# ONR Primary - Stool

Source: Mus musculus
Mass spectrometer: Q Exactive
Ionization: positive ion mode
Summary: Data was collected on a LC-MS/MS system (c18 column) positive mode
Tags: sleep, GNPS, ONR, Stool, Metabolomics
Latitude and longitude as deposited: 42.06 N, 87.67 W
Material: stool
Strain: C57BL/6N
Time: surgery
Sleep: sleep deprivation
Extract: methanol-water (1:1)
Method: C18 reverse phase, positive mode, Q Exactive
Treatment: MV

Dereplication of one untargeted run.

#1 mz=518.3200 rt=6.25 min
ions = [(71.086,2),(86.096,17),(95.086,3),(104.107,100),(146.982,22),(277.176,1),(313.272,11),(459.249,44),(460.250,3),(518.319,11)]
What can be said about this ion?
C24H50NO7P, seen as [M+Na]+: LPC 16:0. Branching and the place of the chain on the backbone are not determined. Belongs to lysophosphatidylcholine.
Annotated peaks: m/z 518.319 precursor | m/z 459.249 C21H41NaO7P+ (C3H9N lost) | m/z 146.982 C2H5NaO4P+ | m/z 104.107 C5H14NO+ | m/z 95.086 C7H11+ | m/z 86.096 C5H12N+

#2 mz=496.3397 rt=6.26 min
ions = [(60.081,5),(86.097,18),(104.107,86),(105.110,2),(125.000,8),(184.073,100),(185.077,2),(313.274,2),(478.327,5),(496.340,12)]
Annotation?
Level 3: LPC 16:0 | C24H50NO7P | [M+H]+.
Annotated peaks: m/z 496.340 precursor | m/z 184.073 C5H15NO4P+ | m/z 125.000 C2H6O4P+ | m/z 104.107 C5H14NO+ | m/z 86.097 C5H12N+ | m/z 60.081 C3H10N+

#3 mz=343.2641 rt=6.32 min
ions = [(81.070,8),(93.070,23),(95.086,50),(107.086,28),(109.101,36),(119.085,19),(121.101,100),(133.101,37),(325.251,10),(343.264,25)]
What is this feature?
Tentative composition C23H35O2+.
Candidates for C23H34O2 [M+H]+, with the chance of each: C=C1C=C2C(C)CC3C(CCC4(C)C3CCC4(O)C(C)=O)C2(C)CC1 (7%) | C=C1C(=CC=C2CCCC3(C)C2CCC3C(C)C=O)CC(O)CC1C (6%) | C=CC1=CCC2C3CCC4CC(OC(C)=O)CCC4(C)C3CCC12C (4%) | something else (83%)
Annotated peaks: m/z 343.264 precursor | m/z 133.101 C10H13+ | m/z 121.101 C9H13+ | m/z 119.085 C9H11+ | m/z 109.101 C8H13+ | m/z 107.086 C8H11+ | m/z 95.086 C7H11+ | m/z 93.070 C7H9+ | m/z 81.070 C6H9+

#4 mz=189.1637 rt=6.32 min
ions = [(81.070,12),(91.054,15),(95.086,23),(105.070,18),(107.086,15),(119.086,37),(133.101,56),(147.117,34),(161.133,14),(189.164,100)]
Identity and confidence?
Ion formula C14H21+; adduct and structure open.
Annotated peaks: m/z 189.164 precursor | m/z 161.133 C12H17+ (C2H4 lost) | m/z 147.117 C11H15+ (C3H6 lost) | m/z 133.101 C10H13+ (C4H8 lost) | m/z 119.086 C9H11+ (C5H10 lost) | m/z 107.086 C8H11+ (C6H10 lost) | m/z 105.070 C8H9+ (C6H12 lost) | m/z 95.086 C7H11+ (C7H10 lost) | m/z 91.054 C7H7+ (C7H14 lost) | m/z 81.070 C6H9+ (C8H12 lost)

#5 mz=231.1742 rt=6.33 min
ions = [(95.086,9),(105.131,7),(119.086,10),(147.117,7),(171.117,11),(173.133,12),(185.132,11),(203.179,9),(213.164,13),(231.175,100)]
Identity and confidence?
Ion formula C16H23O+; adduct and structure open.
Candidates for C16H22O [M+H]+, with the chance of each: CC(=CC=O)C1=CC2=C(CCCC2(C)C)CC1 (22%) | CC(=CC=O)C1=CC2=C(C)CCCC2(C)CC1 (7%) | something else (71%)
Annotated peaks: m/z 231.175 precursor | m/z 213.164 C16H21+ (H2O lost) | m/z 203.179 C15H23+ (CO lost) | m/z 185.132 C14H17+ (C2H6O lost) | m/z 173.133 C13H17+ (C3H6O lost) | m/z 171.117 C13H15+ (C3H8O lost) | m/z 147.117 C11H15+ (C5H8O lost) | m/z 119.086 C9H11+ (C7H12O lost) | m/z 95.086 C7H11+ (C9H12O lost)

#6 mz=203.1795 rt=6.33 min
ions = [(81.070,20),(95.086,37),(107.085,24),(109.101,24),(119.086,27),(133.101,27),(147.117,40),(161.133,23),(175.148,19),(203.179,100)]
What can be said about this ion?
Ion formula C15H23+; adduct and structure open.
Annotated peaks: m/z 203.179 precursor | m/z 175.148 C13H19+ (C2H4 lost) | m/z 161.133 C12H17+ (C3H6 lost) | m/z 147.117 C11H15+ (C4H8 lost) | m/z 133.101 C10H13+ (C5H10 lost) | m/z 119.086 C9H11+ (C6H12 lost) | m/z 109.101 C8H13+ (C7H10 lost) | m/z 107.085 C8H11+ (C7H12 lost) | m/z 95.086 C7H11+ (C8H12 lost) | m/z 81.070 C6H9+ (C9H14 lost)

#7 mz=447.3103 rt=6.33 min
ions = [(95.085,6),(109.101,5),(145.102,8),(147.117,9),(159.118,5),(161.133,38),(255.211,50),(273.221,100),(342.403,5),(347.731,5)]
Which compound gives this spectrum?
Ion formula C27H43O5+; adduct and structure open.
Annotated peaks: m/z 273.221 C19H29O+ (C8H14O4 lost) | m/z 255.211 C19H27+ (C8H16O5 lost) | m/z 161.133 C12H17+ | m/z 147.117 C11H15+ | m/z 145.102 C11H13+ | m/z 109.101 C8H13+ | m/z 95.085 C7H11+

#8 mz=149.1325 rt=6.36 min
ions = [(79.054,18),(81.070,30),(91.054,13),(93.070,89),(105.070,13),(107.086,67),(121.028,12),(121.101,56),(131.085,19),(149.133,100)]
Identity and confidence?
Ion formula C11H17+; adduct and structure open.
Annotated peaks: m/z 149.133 precursor | m/z 121.101 C9H13+ (C2H4 lost) | m/z 107.086 C8H11+ (C3H6 lost) | m/z 105.070 C8H9+ (C3H8 lost) | m/z 93.070 C7H9+ (C4H8 lost) | m/z 91.054 C7H7+ (C4H10 lost) | m/z 81.070 C6H9+ (C5H8 lost) | m/z 79.054 C6H7+ (C5H10 lost)

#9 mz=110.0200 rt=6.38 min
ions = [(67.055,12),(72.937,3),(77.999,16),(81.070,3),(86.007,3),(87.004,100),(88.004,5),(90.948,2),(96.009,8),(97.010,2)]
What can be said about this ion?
No confident match or formula.

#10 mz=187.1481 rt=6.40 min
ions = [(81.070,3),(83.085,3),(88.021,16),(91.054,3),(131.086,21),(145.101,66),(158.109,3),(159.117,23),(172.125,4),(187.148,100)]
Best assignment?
Ion formula C14H19+; adduct and structure open.
Annotated peaks: m/z 187.148 precursor | m/z 159.117 C12H15+ (C2H4 lost) | m/z 145.101 C11H13+ (C3H6 lost) | m/z 131.086 C10H11+ (C4H8 lost) | m/z 91.054 C7H7+ (C7H12 lost) | m/z 83.085 C6H11+ (C8H8 lost) | m/z 81.070 C6H9+ (C8H10 lost)

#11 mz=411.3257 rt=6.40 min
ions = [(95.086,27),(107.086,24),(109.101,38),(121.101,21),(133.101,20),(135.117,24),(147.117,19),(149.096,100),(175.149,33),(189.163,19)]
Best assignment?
Ion formula C28H43O2+; adduct and structure open.
Annotated peaks: m/z 189.163 C14H21+ | m/z 175.149 C13H19+ | m/z 149.096 C10H13O+ | m/z 147.117 C11H15+ | m/z 135.117 C10H15+ | m/z 133.101 C10H13+ | m/z 121.101 C9H13+ | m/z 109.101 C8H13+ | m/z 107.086 C8H11+ | m/z 95.086 C7H11+

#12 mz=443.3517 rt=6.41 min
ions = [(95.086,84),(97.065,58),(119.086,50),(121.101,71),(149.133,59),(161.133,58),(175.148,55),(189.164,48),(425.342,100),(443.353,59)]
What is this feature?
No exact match. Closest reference: 22-Hydoxy-2-hopen-1-one, CC(C)(O)C1CCC2(C)C1CCC1(C)C2CCC2C3(C)C(=O)C=CC(C)(C)C3CCC21C ([M+H]+ 441.3727), shifted by +1.9793 (+O -CH2). Formula C29H46O3, [M+H]+. The formula is firmer than the structure.
Annotated peaks: m/z 443.353 precursor | m/z 425.342 C29H45O2+ (H2O lost) | m/z 189.164 C14H21+ | m/z 175.148 C13H19+ | m/z 161.133 C12H17+ | m/z 149.133 C11H17+ | m/z 121.101 C9H13+ | m/z 119.086 C9H11+ | m/z 97.065 C6H9O+ | m/z 95.086 C7H11+

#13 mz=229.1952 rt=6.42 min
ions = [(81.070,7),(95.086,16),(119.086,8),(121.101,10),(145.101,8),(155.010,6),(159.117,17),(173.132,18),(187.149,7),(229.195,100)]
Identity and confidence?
Ion formula C17H25+; adduct and structure open.
Annotated peaks: m/z 229.195 precursor | m/z 187.149 C14H19+ (C3H6 lost) | m/z 173.132 C13H17+ (C4H8 lost) | m/z 159.117 C12H15+ (C5H10 lost) | m/z 145.101 C11H13+ (C6H12 lost) | m/z 121.101 C9H13+ (C8H12 lost) | m/z 119.086 C9H11+ (C8H14 lost) | m/z 95.086 C7H11+ (C10H14 lost) | m/z 81.070 C6H9+ (C11H16 lost)

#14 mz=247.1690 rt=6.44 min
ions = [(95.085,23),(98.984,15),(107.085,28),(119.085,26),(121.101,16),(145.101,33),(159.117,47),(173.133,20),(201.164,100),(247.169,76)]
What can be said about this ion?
Ion formula C16H23O2+; adduct and structure open.
Annotated peaks: m/z 247.169 precursor | m/z 201.164 C15H21+ (CH2O2 lost) | m/z 173.133 C13H17+ (C3H6O2 lost) | m/z 159.117 C12H15+ (C4H8O2 lost) | m/z 145.101 C11H13+ (C5H10O2 lost) | m/z 121.101 C9H13+ (C7H10O2 lost) | m/z 119.085 C9H11+ (C7H12O2 lost) | m/z 107.085 C8H11+ (C8H12O2 lost) | m/z 95.085 C7H11+ (C9H12O2 lost)

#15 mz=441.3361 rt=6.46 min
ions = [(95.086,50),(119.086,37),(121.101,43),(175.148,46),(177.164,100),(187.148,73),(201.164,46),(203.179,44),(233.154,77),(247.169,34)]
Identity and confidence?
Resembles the [M+H]+ spectrum of Betulonic acid (C=C(C)C1CCC2(C(=O)O)CCC3(C)C(CCC4C5(C)CCC(=O)C(C)(C)C5CCC43C)C12, m/z 455.3520); the precursor differs by -CH2. So [M+H]+ of C29H44O3. Suggests one CH2 fewer (demethylated form or lower homolog). The formula is firmer than the structure.
Annotated peaks: m/z 233.154 C15H21O2+ | m/z 203.179 C15H23+ | m/z 201.164 C15H21+ | m/z 187.148 C14H19+ | m/z 177.164 C13H21+ | m/z 175.148 C13H19+ | m/z 121.101 C9H13+ | m/z 119.086 C9H11+ | m/z 95.086 C7H11+

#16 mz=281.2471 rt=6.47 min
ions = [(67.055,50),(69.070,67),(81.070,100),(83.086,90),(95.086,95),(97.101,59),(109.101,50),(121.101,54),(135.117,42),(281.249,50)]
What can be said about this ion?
Ion formula C18H33O2+; adduct and structure open. Class: Fatty Acyls.
Annotated peaks: m/z 281.249 precursor | m/z 135.117 C10H15+ (C8H18O2 lost) | m/z 121.101 C9H13+ (C9H20O2 lost) | m/z 109.101 C8H13+ (C10H20O2 lost) | m/z 97.101 C7H13+ (C11H20O2 lost) | m/z 95.086 C7H11+ (C11H22O2 lost) | m/z 83.086 C6H11+ (C12H22O2 lost) | m/z 81.070 C6H9+ | m/z 69.070 C5H9+ | m/z 67.055 C5H7+

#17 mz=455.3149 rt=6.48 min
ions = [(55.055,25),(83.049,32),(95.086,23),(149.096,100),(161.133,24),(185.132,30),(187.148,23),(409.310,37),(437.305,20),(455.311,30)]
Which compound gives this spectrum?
Likely formula C29H42O4 ([M+H]+, ion C29H43O4+).
Annotated peaks: m/z 455.311 precursor | m/z 437.305 C29H41O3+ (H2O lost) | m/z 409.310 C28H41O2+ (CH2O2 lost) | m/z 187.148 C14H19+ | m/z 185.132 C14H17+ | m/z 161.133 C12H17+ | m/z 149.096 C10H13O+ | m/z 95.086 C7H11+ | m/z 83.049 C5H7O+ | m/z 55.055 C4H7+

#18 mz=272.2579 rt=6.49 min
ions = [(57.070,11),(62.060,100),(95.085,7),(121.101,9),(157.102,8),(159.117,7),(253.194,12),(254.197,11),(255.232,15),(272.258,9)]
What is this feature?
[M+H]+ of NAE 14:0, C16H33NO2 (rule-based lipid annotation).
Annotated peaks: m/z 272.258 precursor | m/z 255.232 C16H31O2+ (NH3 lost) | m/z 121.101 C9H13+ (C7H21NO2 lost) | m/z 95.085 C7H11+ (C9H23NO2 lost) | m/z 62.060 C2H8NO+ | m/z 57.070 C4H9+

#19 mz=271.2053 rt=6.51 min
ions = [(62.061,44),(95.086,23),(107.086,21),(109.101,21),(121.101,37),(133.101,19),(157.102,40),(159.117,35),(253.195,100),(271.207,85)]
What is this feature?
Ion formula C19H27O+; adduct and structure open. Class: Steroids and steroid derivatives.
Annotated peaks: m/z 271.207 precursor | m/z 253.195 C19H25+ (H2O lost) | m/z 159.117 C12H15+ (C7H12O lost) | m/z 157.102 C12H13+ (C7H14O lost) | m/z 133.101 C10H13+ (C9H14O lost) | m/z 121.101 C9H13+ (C10H14O lost) | m/z 109.101 C8H13+ (C11H14O lost) | m/z 107.086 C8H11+ (C11H16O lost) | m/z 95.086 C7H11+ (C12H16O lost)

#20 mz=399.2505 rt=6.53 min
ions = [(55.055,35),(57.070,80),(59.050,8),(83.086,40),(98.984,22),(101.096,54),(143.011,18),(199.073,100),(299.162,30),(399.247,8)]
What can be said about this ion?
Tri(butoxyethyl)phosphate, CCCCOCCOP(=O)(OCCOCCCC)OCCOCCCC; C18H39O7P, [M+H]+. No standard was run. Class: Organic phosphoric acids and derivatives.
Candidates for C18H39O7P [M+H]+, with the chance of each: Tri(butoxyethyl)phosphate, CCCCOCCOP(=O)(OCCOCCCC)OCCOCCCC (97%) | something else (3%)
Annotated peaks: m/z 399.247 precursor | m/z 299.162 C12H28O6P+ (*OP(=O)(OCCOCCCC)OCCOCCCC) | m/z 199.073 C6H16O5P+ | m/z 143.011 C2H8O5P+ | m/z 101.096 C6H13O+ (*CCOCCCC) | m/z 98.984 H4O4P+ | m/z 83.086 C6H11+ | m/z 59.050 C3H7O+ | m/z 57.070 C4H9+ (*CCCC) | m/z 55.055 C4H7+

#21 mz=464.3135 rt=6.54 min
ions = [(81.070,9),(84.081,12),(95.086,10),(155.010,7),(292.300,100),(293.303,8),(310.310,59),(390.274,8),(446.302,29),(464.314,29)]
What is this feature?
Likely formula C23H46NO6P ([M+H]+, ion C23H47NO6P+). Class: Glycerophospholipids.
Candidates for C23H46NO6P [M+H]+, with the chance of each: CCCCCC=CCC=CCCCCCCCCNCCOP(=O)(O)OCC(O)CO (in silico) (13%) | something else (87%)
Annotated peaks: m/z 464.314 precursor | m/z 446.302 C23H45NO5P+ (H2O lost) | m/z 310.310 C20H40NO+ (C3H7O5P lost) | m/z 292.300 C20H38N+ (C3H9O6P lost) | m/z 155.010 C3H8O5P+ | m/z 95.086 C7H11+ | m/z 84.081 C5H10N+ | m/z 81.070 C6H9+

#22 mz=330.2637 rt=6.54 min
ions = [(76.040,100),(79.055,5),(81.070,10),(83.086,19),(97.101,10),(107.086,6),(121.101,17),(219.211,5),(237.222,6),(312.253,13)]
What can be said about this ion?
[M+H]+ of 3-hydroxyhexadecanoyl glycine (C18H35NO4); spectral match. CCCCCCCCCCCCCC(O)CC(=O)NCC(=O)O Chain isomers are possible. (Organic acids and derivatives > Carboxylic acids and derivatives).
Annotated peaks: m/z 312.253 C18H34NO3+ (H2O lost) | m/z 237.222 C16H29O+ (C2H7NO3 lost) | m/z 219.211 C16H27+ (C2H9NO4 lost) | m/z 121.101 C9H13+ | m/z 107.086 C8H11+ | m/z 97.101 C7H13+ | m/z 83.086 C6H11+ | m/z 81.070 C6H9+ | m/z 79.055 C6H7+ | m/z 76.040 C2H6NO2+

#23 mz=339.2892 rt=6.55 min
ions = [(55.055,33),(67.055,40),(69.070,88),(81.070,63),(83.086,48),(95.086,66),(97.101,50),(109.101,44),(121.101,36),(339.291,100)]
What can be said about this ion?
Likely formula C21H40O4 ([M+H-H2O]+, ion C21H39O3+). Class: Glycerolipids.
Annotated peaks: m/z 339.291 precursor | m/z 121.101 C9H13+ | m/z 109.101 C8H13+ | m/z 97.101 C7H13+ | m/z 95.086 C7H11+ | m/z 83.086 C6H11+ | m/z 81.070 C6H9+ | m/z 69.070 C5H9+ | m/z 67.055 C5H7+ | m/z 55.055 C4H7+

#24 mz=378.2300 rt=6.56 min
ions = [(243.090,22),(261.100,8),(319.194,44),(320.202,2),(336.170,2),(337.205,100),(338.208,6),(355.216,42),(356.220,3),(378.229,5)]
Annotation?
No annotation.

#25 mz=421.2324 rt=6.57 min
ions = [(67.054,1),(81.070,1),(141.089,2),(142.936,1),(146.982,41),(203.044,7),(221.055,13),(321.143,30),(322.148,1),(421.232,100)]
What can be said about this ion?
Likely formula C18H39O7P ([M+Na]+, ion C18H39NaO7P+). Class: Organic phosphoric acids and derivatives.
Candidates for C18H39O7P [M+Na]+, with the chance of each: Tri(butoxyethyl)phosphate, CCCCOCCOP(=O)(OCCOCCCC)OCCOCCCC (17%) | something else (83%)
Annotated peaks: m/z 421.232 precursor | m/z 321.143 C12H27NaO6P+ (C6H12O lost) | m/z 221.055 C6H15NaO5P+ | m/z 203.044 C6H13NaO4P+ | m/z 146.982 C2H5NaO4P+ | m/z 141.089 C6H14NaO2+

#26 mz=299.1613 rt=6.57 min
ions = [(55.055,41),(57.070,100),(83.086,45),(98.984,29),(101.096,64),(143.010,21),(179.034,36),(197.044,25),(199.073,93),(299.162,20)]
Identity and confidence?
[M+H]+ of Bis(2-butoxyethyl) hydrogen phosphate (C12H27O6P); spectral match. C(CCC)OCCOP(=O)(O)OCCOCCCC Co-elutes with 20, which gives this ion as a fragment: possibly formed in the source.
Annotated peaks: m/z 299.162 precursor | m/z 199.073 C6H16O5P+ (*OP(=O)(O)OCCOCCCC) | m/z 143.010 C2H8O5P+ (C10H20O lost) | m/z 101.096 C6H13O+ (*CCOCCCC) | m/z 98.984 H4O4P+ | m/z 83.086 C6H11+ | m/z 57.070 C4H9+ (*CCCC) | m/z 55.055 C4H7+

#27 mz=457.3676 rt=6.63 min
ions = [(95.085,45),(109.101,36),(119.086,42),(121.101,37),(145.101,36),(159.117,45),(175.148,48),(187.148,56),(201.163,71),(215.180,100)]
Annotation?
Likely formula C30H48O3 ([M+H]+, ion C30H49O3+). Class: Prenol lipids.
Annotated peaks: m/z 215.180 C16H23+ | m/z 201.163 C15H21+ | m/z 187.148 C14H19+ | m/z 175.148 C13H19+ | m/z 159.117 C12H15+ | m/z 145.101 C11H13+ | m/z 121.101 C9H13+ | m/z 119.086 C9H11+ | m/z 109.101 C8H13+ | m/z 95.085 C7H11+

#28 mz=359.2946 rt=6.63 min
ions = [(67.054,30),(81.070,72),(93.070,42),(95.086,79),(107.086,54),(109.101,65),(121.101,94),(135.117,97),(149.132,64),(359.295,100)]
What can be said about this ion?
Lithocholic acid, C24H40O3, [M+H-H2O]+, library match (level 2). SMILES CC(CCC(=O)O)C1CCC2C3CCC4CC(O)CCC4(C)C3CCC12C. Compound class: Steroids and steroid derivatives.
Annotated peaks: m/z 359.295 precursor | m/z 149.132 C11H17+ | m/z 135.117 C10H15+ | m/z 121.101 C9H13+ | m/z 109.101 C8H13+ | m/z 107.086 C8H11+ | m/z 95.086 C7H11+ | m/z 93.070 C7H9+ | m/z 81.070 C6H9+ | m/z 67.054 C5H7+

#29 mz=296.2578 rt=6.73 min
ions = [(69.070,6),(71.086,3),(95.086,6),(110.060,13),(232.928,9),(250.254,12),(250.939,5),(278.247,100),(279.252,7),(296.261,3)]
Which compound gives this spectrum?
Ion formula C18H34NO2+; adduct and structure open.
Annotated peaks: m/z 296.261 precursor | m/z 278.247 C18H32NO+ (H2O lost) | m/z 250.254 C17H32N+ (CH2O2 lost) | m/z 110.060 C6H8NO+ (C12H26O lost) | m/z 95.086 C7H11+ | m/z 69.070 C5H9+

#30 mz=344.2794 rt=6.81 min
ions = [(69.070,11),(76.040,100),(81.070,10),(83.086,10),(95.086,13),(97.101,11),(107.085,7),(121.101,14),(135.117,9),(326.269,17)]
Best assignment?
Ion formula C19H38NO4+; adduct and structure open. Class: Carboxylic acids and derivatives.
Annotated peaks: m/z 326.269 C19H36NO3+ (H2O lost) | m/z 135.117 C10H15+ | m/z 121.101 C9H13+ | m/z 107.085 C8H11+ | m/z 97.101 C7H13+ | m/z 95.086 C7H11+ | m/z 83.086 C6H11+ | m/z 81.070 C6H9+ | m/z 76.040 C2H6NO2+ | m/z 69.070 C5H9+

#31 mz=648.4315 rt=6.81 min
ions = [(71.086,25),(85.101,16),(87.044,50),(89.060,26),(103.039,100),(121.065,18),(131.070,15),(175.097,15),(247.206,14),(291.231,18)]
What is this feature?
Level 3: related to the [M+NH4]+ ion of Nonoxynol-9, CCCCCCCCCc1ccc(OCCOCCOCCOCCOCCOCCOCCOCCOCCO)cc1, with +O -H2 (+13.9793 Da). So [M+NH4]+ of C33H58O11. Most simply CH2 oxidized to a carbonyl, position undetermined. The link is tentative.
Annotated peaks: m/z 247.206 C17H27O+ | m/z 175.097 C8H15O4+ | m/z 131.070 C6H11O3+ | m/z 121.065 C8H9O+ | m/z 103.039 C4H7O3+ | m/z 89.060 C4H9O2+ | m/z 87.044 C4H7O2+ | m/z 85.101 C6H13+ | m/z 71.086 C5H11+

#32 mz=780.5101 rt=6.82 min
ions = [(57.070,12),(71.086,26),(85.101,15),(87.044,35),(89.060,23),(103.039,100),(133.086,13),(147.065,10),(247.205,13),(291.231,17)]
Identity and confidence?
Likely formula C39H70O14 ([M+NH4]+, ion C39H74NO14+). Class: Phenol ethers.
Candidates for C39H70O14 [M+NH4]+, with the chance of each: CCCCCCCCCc1ccc(OCCOCCOCCOCCOCCOCCOCCOCCOCCOCCOCCOCC(=O)O)cc1 (43%) | CCC(C)CCC(CC)c1ccc(OCCOCCOCCOCCOCCOCCOCCOCCOCCOCCOCCOCC(=O)O)cc1 (6%) | something else (51%)
Annotated peaks: m/z 291.231 C19H31O2+ | m/z 247.205 C17H27O+ | m/z 147.065 C6H11O4+ | m/z 133.086 C6H13O3+ | m/z 103.039 C4H7O3+ | m/z 89.060 C4H9O2+ | m/z 87.044 C4H7O2+ | m/z 85.101 C6H13+ | m/z 71.086 C5H11+ | m/z 57.070 C4H9+

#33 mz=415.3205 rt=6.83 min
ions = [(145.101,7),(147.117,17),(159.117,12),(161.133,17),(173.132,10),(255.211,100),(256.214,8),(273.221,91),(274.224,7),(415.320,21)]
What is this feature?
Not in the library, but it fragments like Tigogenin (CC1CCC2(OC1)OC1CC3C4CCC5CC(O)CCC5(C)C4CCC3(C)C1C2C) offset by -2.0157 = -H2. Ion C27H43O3+, neutral C27H42O3. Probably two fewer hydrogens (one more ring or double bond); the site is not known. The link is tentative.
Annotated peaks: m/z 415.320 precursor | m/z 273.221 C19H29O+ (C8H14O2 lost) | m/z 255.211 C19H27+ (C8H16O3 lost) | m/z 173.132 C13H17+ | m/z 161.133 C12H17+ | m/z 159.117 C12H15+ | m/z 147.117 C11H15+ | m/z 145.101 C11H13+

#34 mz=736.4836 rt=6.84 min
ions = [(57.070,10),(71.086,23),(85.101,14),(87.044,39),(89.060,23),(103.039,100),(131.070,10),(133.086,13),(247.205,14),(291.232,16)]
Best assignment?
Likely formula C37H66O13 ([M+NH4]+, ion C37H70NO13+). Class: Phenol ethers.
Candidates for C37H66O13 [M+NH4]+, with the chance of each: CCCCCCCCCc1ccc(OCCOCCOCCOCCOCCOCCOCCOCCOCCOCCOCC(=O)O)cc1 (45%) | CCC(C)CCC(CC)c1ccc(OCCOCCOCCOCCOCCOCCOCCOCCOCCOCCOCC(=O)O)cc1 (7%) | something else (48%)
Annotated peaks: m/z 291.232 C19H31O2+ | m/z 247.205 C17H27O+ | m/z 133.086 C6H13O3+ | m/z 131.070 C6H11O3+ | m/z 103.039 C4H7O3+ | m/z 89.060 C4H9O2+ | m/z 87.044 C4H7O2+ | m/z 85.101 C6H13+ | m/z 71.086 C5H11+ | m/z 57.070 C4H9+

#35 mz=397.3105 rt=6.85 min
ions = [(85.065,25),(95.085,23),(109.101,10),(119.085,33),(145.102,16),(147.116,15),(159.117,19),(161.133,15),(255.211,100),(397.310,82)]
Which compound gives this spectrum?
Ion formula C27H41O2+; adduct and structure open.
Annotated peaks: m/z 397.310 precursor | m/z 255.211 C19H27+ (C8H14O2 lost) | m/z 161.133 C12H17+ | m/z 159.117 C12H15+ | m/z 147.116 C11H15+ | m/z 145.102 C11H13+ | m/z 119.085 C9H11+ | m/z 109.101 C8H13+ | m/z 95.085 C7H11+ | m/z 85.065 C5H9O+

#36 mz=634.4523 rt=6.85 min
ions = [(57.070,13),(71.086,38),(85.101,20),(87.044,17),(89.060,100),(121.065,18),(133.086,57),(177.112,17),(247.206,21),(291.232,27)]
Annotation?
Neutral formula C33H60O10 ([M+NH4]+); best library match Nonoxynol-9, SMILES CCCCCCCCCc1ccc(OCCOCCOCCOCCOCCOCCOCCOCCOCCO)cc1. Compound class: Benzenoids > Phenol ethers.
Annotated peaks: m/z 291.232 C19H31O2+ (*CCOCCOc1ccc(CCCCCCCCC)cc1) | m/z 247.206 C17H27O+ (*CCOc1ccc(CCCCCCCCC)cc1) | m/z 177.112 C8H17O4+ (*CCOCCOCCOCCO) | m/z 133.086 C6H13O3+ (*CCOCCOCCO) | m/z 121.065 C8H9O+ | m/z 89.060 C4H9O2+ (*CCOCCO) | m/z 87.044 C4H7O2+ | m/z 85.101 C6H13+ (*CCCCCC) | m/z 71.086 C5H11+ (*CCCCC) | m/z 57.070 C4H9+ (*CCCC)

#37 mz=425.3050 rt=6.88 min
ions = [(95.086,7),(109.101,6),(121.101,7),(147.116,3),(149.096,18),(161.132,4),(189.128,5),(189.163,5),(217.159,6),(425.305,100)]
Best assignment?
Ion formula C28H41O3+; adduct and structure open.
Annotated peaks: m/z 425.305 precursor | m/z 217.159 C15H21O+ | m/z 189.163 C14H21+ | m/z 189.128 C13H17O+ | m/z 161.132 C12H17+ | m/z 149.096 C10H13O+ | m/z 147.116 C11H15+ | m/z 121.101 C9H13+ | m/z 109.101 C8H13+ | m/z 95.086 C7H11+

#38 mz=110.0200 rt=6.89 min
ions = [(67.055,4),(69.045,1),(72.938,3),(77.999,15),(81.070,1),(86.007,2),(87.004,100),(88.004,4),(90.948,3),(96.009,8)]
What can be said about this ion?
Not annotated.
